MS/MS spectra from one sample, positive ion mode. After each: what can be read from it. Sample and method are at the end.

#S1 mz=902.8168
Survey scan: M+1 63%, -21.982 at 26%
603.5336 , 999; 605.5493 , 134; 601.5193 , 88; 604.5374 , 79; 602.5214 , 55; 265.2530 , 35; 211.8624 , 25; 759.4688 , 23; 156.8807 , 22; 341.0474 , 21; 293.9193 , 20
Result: [M+NH4]+ of TG 54:3, C57H104O6 (rule-based lipid annotation). Retention time: 814 s. Energy setting: 23.
Fragment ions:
- 605.5493 C39H73O4+
- 603.5336 C39H71O4+
- 601.5193 C39H69O4+

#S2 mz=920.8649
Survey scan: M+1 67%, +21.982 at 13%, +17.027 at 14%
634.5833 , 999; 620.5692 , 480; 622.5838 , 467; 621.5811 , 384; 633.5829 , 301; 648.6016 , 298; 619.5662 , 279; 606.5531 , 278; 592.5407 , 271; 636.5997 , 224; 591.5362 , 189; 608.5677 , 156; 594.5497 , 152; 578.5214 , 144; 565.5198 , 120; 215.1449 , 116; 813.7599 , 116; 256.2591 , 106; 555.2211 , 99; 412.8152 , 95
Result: Level 3: TG 55:1 | C58H110O6 | [M+NH4]+. Retention time: 799 s. Energy setting: 23.
Fragment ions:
- 633.5829 C41H77O4+
- 621.5811 C40H77O4+
- 619.5662 C40H75O4+
- 591.5362 C38H71O4+
- 565.5198 C36H69O4+

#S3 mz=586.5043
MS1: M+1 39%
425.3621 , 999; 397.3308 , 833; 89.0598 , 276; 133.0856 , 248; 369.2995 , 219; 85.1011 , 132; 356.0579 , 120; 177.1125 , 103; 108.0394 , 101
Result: Ion formula probably C34H68NO6+. Retention time: 803 s. Energy setting: 23.
Fragment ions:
- 425.3621 C26H49O4+
- 397.3308 C24H45O4+
- 369.2995 C22H41O4+
- 85.1011 C6H13+

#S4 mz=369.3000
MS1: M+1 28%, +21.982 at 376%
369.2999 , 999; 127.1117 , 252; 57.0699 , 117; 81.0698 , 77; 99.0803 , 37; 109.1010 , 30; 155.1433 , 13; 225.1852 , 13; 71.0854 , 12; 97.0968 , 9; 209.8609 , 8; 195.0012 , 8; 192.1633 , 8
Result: Ion formula C22H41O4+; adduct and structure open. Class: Fatty Acyls. Possibly formed in the source. (p = 1.00). Retention time: 807 s. Energy setting: 23.
Fragment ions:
- 369.2999 C22H41O4+ precursor
- 225.1852 C14H25O2+
- 155.1433 C10H19O+
- 127.1117 C8H15O+
- 109.1010 C8H13+
- 99.0803 C6H11O+
- 81.0698 C6H9+
- 71.0854 C5H11+
- 57.0699 C4H9+

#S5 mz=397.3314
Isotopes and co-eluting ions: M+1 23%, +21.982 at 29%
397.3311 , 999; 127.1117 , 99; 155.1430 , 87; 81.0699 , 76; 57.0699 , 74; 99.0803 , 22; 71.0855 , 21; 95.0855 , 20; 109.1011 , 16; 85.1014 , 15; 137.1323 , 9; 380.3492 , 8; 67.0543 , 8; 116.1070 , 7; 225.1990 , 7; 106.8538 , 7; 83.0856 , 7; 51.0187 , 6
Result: Ion formula C24H45O4+; adduct and structure open. Class: Fatty Acyls. Possibly formed in the source. (p = 0.99). Retention time: 810 s. Energy setting: 23.
Fragment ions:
- 397.3311 C24H45O4+ precursor
- 155.1430 C10H19O+
- 137.1323 C10H17+
- 127.1117 C8H15O+
- 109.1011 C8H13+
- 99.0803 C6H11O+
- 95.0855 C7H11+
- 85.1014 C6H13+
- 83.0856 C6H11+
- 81.0699 C6H9+
- 71.0855 C5H11+
- 67.0543 C5H7+
- 57.0699 C4H9+

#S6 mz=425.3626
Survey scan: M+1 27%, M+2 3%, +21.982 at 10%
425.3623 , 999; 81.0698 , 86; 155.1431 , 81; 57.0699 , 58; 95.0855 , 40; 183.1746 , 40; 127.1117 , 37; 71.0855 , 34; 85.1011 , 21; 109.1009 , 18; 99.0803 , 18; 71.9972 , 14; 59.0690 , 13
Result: Ion formula C26H49O4+; adduct and structure open. Possibly formed in the source. (p = 1.00). Retention time: 802 s. Energy setting: 23.
Fragment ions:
- 425.3623 C26H49O4+ precursor
- 183.1746 C12H23O+
- 155.1431 C10H19O+
- 127.1117 C8H15O+
- 109.1009 C8H13+
- 99.0803 C6H11O+
- 95.0855 C7H11+
- 85.1011 C6H13+
- 81.0698 C6H9+
- 71.0855 C5H11+
- 57.0699 C4H9+

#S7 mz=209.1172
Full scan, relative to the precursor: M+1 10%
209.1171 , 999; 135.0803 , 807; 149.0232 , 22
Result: Ion formula C12H17O3+; adduct and structure open. Possibly formed in the source. (p = 0.99). Retention time: 806 s. Energy setting: 23.
Fragment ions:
- 209.1171 C12H17O3+ precursor
- 135.0803 C9H11O+ (C3H6O2 lost)

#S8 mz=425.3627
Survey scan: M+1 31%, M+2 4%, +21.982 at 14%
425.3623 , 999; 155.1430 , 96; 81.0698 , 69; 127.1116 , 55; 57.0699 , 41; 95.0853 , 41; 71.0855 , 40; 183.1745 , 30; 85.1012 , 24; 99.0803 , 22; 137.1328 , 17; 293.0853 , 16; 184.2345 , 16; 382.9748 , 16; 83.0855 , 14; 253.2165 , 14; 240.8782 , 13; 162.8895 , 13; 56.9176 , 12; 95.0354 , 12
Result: Ion formula C26H49O4+; adduct and structure open. Possibly formed in the source. (p = 1.00). Retention time: 813 s. Energy setting: 23.
Fragment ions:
- 425.3623 C26H49O4+ precursor
- 253.2165 C16H29O2+
- 183.1745 C12H23O+
- 155.1430 C10H19O+
- 137.1328 C10H17+
- 127.1116 C8H15O+
- 99.0803 C6H11O+
- 95.0853 C7H11+
- 85.1012 C6H13+
- 83.0855 C6H11+
- 81.0698 C6H9+
- 71.0855 C5H11+
- 57.0699 C4H9+

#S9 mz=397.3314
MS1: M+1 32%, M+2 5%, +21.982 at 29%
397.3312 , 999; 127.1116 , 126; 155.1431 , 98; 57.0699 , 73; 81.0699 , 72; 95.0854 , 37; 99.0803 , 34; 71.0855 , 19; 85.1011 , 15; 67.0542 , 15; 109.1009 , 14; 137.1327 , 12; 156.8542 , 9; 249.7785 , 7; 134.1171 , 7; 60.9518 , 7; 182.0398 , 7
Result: Ion formula C24H45O4+; adduct and structure open. Class: Fatty Acyls. Possibly formed in the source. (p = 0.99). Retention time: 800 s. Energy setting: 23.
Fragment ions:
- 397.3312 C24H45O4+ precursor
- 155.1431 C10H19O+
- 137.1327 C10H17+
- 127.1116 C8H15O+
- 109.1009 C8H13+
- 99.0803 C6H11O+
- 95.0854 C7H11+
- 85.1011 C6H13+
- 81.0699 C6H9+
- 71.0855 C5H11+
- 67.0542 C5H7+
- 57.0699 C4H9+

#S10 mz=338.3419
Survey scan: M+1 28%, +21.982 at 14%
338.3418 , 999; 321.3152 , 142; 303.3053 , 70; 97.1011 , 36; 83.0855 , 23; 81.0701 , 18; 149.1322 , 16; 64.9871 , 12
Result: Ion formula C22H44NO+; adduct and structure open. (p = 1.00). Retention time: 803 s. Energy setting: 23.
Fragment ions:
- 338.3418 C22H44NO+ precursor
- 321.3152 C22H41O+ (NH3 lost)
- 303.3053 C22H39+ (H2O + NH3 lost)
- 149.1322 C11H17+
- 97.1011 C7H13+
- 83.0855 C6H11+
- 81.0701 C6H9+

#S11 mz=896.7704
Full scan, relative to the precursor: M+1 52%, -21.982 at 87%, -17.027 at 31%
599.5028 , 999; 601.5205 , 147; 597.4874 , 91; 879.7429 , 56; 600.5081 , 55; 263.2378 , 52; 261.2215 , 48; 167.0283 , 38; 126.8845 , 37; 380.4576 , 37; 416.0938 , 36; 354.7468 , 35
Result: Level 3: TG 54:6 | C57H98O6 | [M+NH4]+. Retention time: 811 s. Energy setting: 23.
Fragment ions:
- 879.7429 C57H99O6+ (NH3 lost)
- 601.5205 C39H69O4+
- 599.5028 C39H67O4+
- 597.4874 C39H65O4+
- 263.2378 C18H31O+
- 261.2215 C18H29O+

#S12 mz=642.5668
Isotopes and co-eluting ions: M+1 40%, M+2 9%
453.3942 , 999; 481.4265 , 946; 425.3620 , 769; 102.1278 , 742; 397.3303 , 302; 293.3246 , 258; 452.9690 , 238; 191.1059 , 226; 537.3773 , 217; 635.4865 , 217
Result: Ion formula C38H76NO6+; adduct and structure open. Class: Glycerolipids. (p = 1.00). Retention time: 806 s. Energy setting: 23.
Fragment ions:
- 453.3942 C28H53O4+
- 425.3620 C26H49O4+
- 397.3303 C24H45O4+
- 191.1059 C12H15O2+

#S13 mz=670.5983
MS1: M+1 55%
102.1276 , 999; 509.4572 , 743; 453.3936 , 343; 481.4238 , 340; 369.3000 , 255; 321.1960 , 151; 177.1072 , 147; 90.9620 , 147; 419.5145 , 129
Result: Ion formula C40H80NO6+; adduct and structure open. (p = 0.99). Retention time: 815 s. Energy setting: 23.
Fragment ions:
- 509.4572 C32H61O4+
- 481.4238 C30H57O4+
- 453.3936 C28H53O4+
- 369.3000 C22H41O4+

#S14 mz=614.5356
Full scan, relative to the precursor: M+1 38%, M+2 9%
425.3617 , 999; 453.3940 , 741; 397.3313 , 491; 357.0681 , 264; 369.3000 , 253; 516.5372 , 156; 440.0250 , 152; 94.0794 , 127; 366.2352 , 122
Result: Ion C36H72NO6+, likely [M+NH4]+ of C36H68O6; structure open. Class: Glycerolipids. (p = 0.98). Retention time: 808 s. Energy setting: 23.
Fragment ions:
- 453.3940 C28H53O4+
- 425.3617 C26H49O4+
- 397.3313 C24H45O4+
- 369.3000 C22H41O4+

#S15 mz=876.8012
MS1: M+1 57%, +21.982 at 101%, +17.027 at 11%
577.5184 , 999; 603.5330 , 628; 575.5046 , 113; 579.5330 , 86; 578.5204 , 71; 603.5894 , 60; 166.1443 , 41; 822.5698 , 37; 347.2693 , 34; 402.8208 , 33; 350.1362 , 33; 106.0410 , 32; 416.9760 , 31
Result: triacylglycerol; TG 52:2; C55H102O6; [M+NH4]+. Retention time: 810 s. Energy setting: 23.
Fragment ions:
- 603.5330 C39H71O4+
- 579.5330 C37H71O4+
- 577.5184 C37H69O4+
- 575.5046 C37H67O4+

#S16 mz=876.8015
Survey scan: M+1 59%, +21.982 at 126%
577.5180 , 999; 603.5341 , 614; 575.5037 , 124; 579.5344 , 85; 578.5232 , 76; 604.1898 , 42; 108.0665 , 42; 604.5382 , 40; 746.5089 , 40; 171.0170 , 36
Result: triacylglycerol; TG 52:2; C55H102O6; [M+NH4]+. Retention time: 799 s. Energy setting: 23.
Fragment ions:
- 603.5341 C39H71O4+
- 579.5344 C37H71O4+
- 577.5180 C37H69O4+
- 575.5037 C37H67O4+

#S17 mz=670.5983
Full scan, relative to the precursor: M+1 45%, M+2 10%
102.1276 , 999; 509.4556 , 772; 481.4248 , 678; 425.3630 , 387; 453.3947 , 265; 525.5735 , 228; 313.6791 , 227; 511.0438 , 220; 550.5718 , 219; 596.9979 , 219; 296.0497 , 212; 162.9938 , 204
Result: Ion formula C40H80NO6+; adduct and structure open. Class: Glycerolipids. (p = 0.99). Retention time: 805 s. Energy setting: 23.
Fragment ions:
- 509.4556 C32H61O4+
- 481.4248 C30H57O4+
- 453.3947 C28H53O4+
- 425.3630 C26H49O4+

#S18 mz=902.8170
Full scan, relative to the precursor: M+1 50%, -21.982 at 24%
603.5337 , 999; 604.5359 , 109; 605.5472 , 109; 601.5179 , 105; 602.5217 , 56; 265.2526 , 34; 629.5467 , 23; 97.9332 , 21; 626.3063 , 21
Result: triacylglycerol; TG 54:3; C57H104O6; [M+NH4]+. Retention time: 804 s. Energy setting: 23.
Fragment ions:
- 603.5337 C39H71O4+
- 601.5179 C39H69O4+

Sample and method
Organism or sample type: Homo sapiens
Instrument: Thermo Orbitrap Exploris 240
Preparation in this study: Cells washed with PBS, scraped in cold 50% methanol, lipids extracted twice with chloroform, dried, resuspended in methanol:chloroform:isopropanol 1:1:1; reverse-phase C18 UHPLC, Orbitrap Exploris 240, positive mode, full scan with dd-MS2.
Material: cultured fibroblast cells
Treatment: HCMV infection (TB40/E-GFP)
Strain: HFF-hTERT fibroblasts
Time: 24 hours post infection
This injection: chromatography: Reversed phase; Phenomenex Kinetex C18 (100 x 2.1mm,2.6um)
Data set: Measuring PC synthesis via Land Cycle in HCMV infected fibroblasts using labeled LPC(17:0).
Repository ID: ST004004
